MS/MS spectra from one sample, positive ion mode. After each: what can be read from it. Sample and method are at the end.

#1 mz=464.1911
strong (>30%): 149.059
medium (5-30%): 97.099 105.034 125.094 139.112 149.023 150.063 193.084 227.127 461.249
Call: Likely formula C23H26O9 ([M+NH4]+, ion C23H30NO9+). Estimated probability 0.93. It comes off at 5.4 min.
Peak assignments: 227.127 C12H19O4+ | 149.059 C9H9O2+ | 149.023 C8H5O3+ | 139.112 C9H15O+ | 105.034 C7H5O+

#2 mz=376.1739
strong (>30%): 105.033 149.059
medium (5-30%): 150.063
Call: [M+NH4]+ of C20H22O6: Triethylene glycol dibenzoate, O=C(OCCOCCOCCOC(=O)c1ccccc1)c1ccccc1. Likely class: Benzene and substituted derivatives. Estimated probability 0.97. It comes off at 6.4 min.
Candidates for C20H22O6 [M+NH4]+, with the chance of each: Triethylene glycol dibenzoate, O=C(OCCOCCOCCOC(=O)c1ccccc1)c1ccccc1: 97% | something else: 3%
Peak assignments: 149.059 C9H9O2+ (*CCOC(=O)c1ccccc1) | 105.033 C7H5O+ benzoyl

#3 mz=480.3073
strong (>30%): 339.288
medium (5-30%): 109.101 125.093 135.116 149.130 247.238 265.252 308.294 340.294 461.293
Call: Lipid: LPE 18:1 (C23H46NO7P, [M+H]+). It comes off at 6.7 min.
Peak assignments: 339.288 C21H39O3+ | 308.294 C20H38NO+ | 265.252 C18H33O+ | 135.116 C10H15+ | 109.101 C8H13+

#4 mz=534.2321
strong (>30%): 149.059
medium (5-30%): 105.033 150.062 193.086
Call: Likely formula C27H32O10 ([M+NH4]+, ion C27H36NO10+). Likely class: Benzene and substituted derivatives. Estimated probability 0.95. It comes off at 6.8 min.
Candidates for C27H32O10 [M+NH4]+, with the chance of each: O=C(CCCC(=O)OCCOCCOC(=O)c1ccccc1)OCCOCCOC(=O)c1ccccc1 (in silico): 20% | something else: 80%
Peak assignments: 193.086 C11H13O3+ | 149.059 C9H9O2+ | 105.033 C7H5O+

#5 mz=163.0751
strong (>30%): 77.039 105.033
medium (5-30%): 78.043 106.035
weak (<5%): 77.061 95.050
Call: The ion is C10H11O2+. Estimated probability 1.00. It comes off at 7.1 min.
Candidates, with the chance of each: Allyl benzoate, C=CCOC(=O)c1ccccc1 as [M+H]+: 20% | Benzoylacetone, CC(=O)CC(=O)c1ccccc1 as [M+H]+: 11% | 3-hydroxypropyl benzoate, O=C(OCCCO)c1ccccc1 as [M+H-H2O]+: 6% | something else: 63%
Peak assignments: 105.033 C7H5O+ (C3H6O lost) | 77.039 C6H5+ (C4H6O2 lost)

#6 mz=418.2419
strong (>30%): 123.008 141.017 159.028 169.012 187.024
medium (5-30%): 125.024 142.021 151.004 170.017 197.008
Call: Likely formula C20H32O8 ([M+NH4]+, ion C20H36NO8+). Estimated probability 0.98. It comes off at 7.3 min.
Peak assignments: 197.008 C8H5O6+ | 187.024 C7H7O6+ | 169.012 C7H5O5+ | 159.028 C6H7O5+ | 141.017 C6H5O4+ | 125.024 C6H5O3+

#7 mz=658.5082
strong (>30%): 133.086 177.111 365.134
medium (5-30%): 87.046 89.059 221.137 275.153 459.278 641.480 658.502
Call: Likely formula C33H68O11 ([M+NH4]+, ion C33H72NO11+). Likely class: Organooxygen compounds. Estimated probability 0.90. It comes off at 7.4 min.
Candidates for C33H68O11 [M+NH4]+, with the chance of each: C13-Alcohol-10-ethoxylate, CCCCCCCCCCCCCOCCOCCOCCOCCOCCOCCOCCOCCOCCOCCO: 18% | CC(C)CCCCCCCCCCOCCOCCOCCOCCOCCOCCOCCOCCOCCOCCO: 7% | something else: 75%
Peak assignments: 658.502 precursor | 641.480 C33H69O11+ (NH3 lost) | 459.278 C20H43O11+ | 221.137 C10H21O5+ | 177.111 C8H17O4+ | 133.086 C6H13O3+ | 89.059 C4H9O2+

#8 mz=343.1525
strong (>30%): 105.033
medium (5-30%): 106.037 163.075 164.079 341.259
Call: Likely formula C20H22O5 ([M+H]+, ion C20H23O5+). Estimated probability 0.95. It comes off at 7.4 min.
Candidates for C20H22O5 [M+H]+, with the chance of each: Di(propylene glycol) dibenzoate, CC(COCC(C)OC(=O)c1ccccc1)OC(=O)c1ccccc1: 18% | 2-(2-benzoyloxypropoxy)propyl benzoate, CC(COC(=O)c1ccccc1)OCC(C)OC(=O)c1ccccc1: 12% | 3-(2-benzoyloxypropoxy)propyl benzoate, CC(COCCCOC(=O)c1ccccc1)OC(=O)c1ccccc1: 4% | 2-(1-benzoyloxypropan-2-yloxy)propyl benzoate, CC(COC(=O)c1ccccc1)OC(C)COC(=O)c1ccccc1: 4% | something else: 62%
Peak assignments: 163.075 C10H11O2+ | 105.033 C7H5O+

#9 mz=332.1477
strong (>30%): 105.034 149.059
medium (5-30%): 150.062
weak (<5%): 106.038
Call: [M+NH4]+ of C18H18O5: Diethylene glycol dibenzoate, O=C(OCCOCCOC(=O)c1ccccc1)c1ccccc1. Likely class: Benzene and substituted derivatives. Estimated probability 0.95. It comes off at 8.8 min.
Candidates for C18H18O5 [M+NH4]+, with the chance of each: Diethylene glycol dibenzoate, O=C(OCCOCCOC(=O)c1ccccc1)c1ccccc1: 95% | something else: 5%
Peak assignments: 149.059 C9H9O2+ (*CCOC(=O)c1ccccc1) | 105.034 C7H5O+ benzoyl

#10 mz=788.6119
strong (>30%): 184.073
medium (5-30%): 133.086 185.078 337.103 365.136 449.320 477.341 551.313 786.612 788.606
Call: Lipid: PC 36:1 (C44H86NO8P, [M+H]+). It comes off at 9.0 min.
Peak assignments: 788.606 precursor | 337.103 C13H22O8P+ | 184.073 C5H15NO4P+

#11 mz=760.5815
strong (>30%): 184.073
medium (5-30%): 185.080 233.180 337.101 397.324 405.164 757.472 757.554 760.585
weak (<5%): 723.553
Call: Level 3: PC 34:1 | C42H82NO8P | [M+H]+. It comes off at 9.3 min.
Peak assignments: 760.585 precursor | 185.080 C9H13O4+ | 184.073 C5H15NO4P+

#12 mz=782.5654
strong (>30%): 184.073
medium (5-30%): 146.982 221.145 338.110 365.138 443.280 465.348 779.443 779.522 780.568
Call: The ion is C42H82NNaO8P+. Another ion of the same compound would help confirm this. Estimated probability 0.95. It comes off at 9.5 min.
Peak assignments: 146.982 C2H5NaO4P+

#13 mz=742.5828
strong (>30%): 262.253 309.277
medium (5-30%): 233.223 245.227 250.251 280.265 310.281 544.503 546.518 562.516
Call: Likely formula C42H79NO9 ([M+H]+, ion C42H80NO9+). Likely class: Sphingolipids. Estimated probability 0.95. It comes off at 10.8 min.
Peak assignments: 562.516 C36H68NO3+ | 309.277 C20H37O2+ | 262.253 C18H32N+ | 245.227 C18H29+

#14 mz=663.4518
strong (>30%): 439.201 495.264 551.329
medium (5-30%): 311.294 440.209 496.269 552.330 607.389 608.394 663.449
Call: C42H63O4P, seen as [M+H]+. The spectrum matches Tris(2,4-di-tert-butylphenyl)phosphate, CC(C)(C)c1ccc(OP(=O)(Oc2ccc(C(C)(C)C)cc2C(C)(C)C)Oc2ccc(C(C)(C)C)cc2C(C)(C)C)c(C(C)(C)C)c1 (MSI level 2). Belongs to Organic phosphoric acids and derivatives. It comes off at 12.7 min.
Peak assignments: 663.449 precursor | 607.389 C38H56O4P+ (C4H8 lost) | 551.329 C34H48O4P+ | 495.264 C30H40O4P+ | 440.209 C26H33O4P+• | 439.201 C26H32O4P+

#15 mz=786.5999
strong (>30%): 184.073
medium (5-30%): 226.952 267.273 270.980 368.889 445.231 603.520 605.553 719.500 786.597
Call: PC 36:2, C44H84NO8P, [M+H]+; phosphatidylcholine by its class-specific fragments. It comes off at 13.3 min.
Peak assignments: 786.597 precursor | 605.553 C42H71NO+• | 184.073 C5H15NO4P+

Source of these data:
Sample origin: Homo sapiens
MS platform: maXis
Study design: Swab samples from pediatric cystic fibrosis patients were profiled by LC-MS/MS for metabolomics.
Clinical group: pediatric cystic fibrosis
Method: maXis LC-MS/MS
Title: Pediatric CF samples
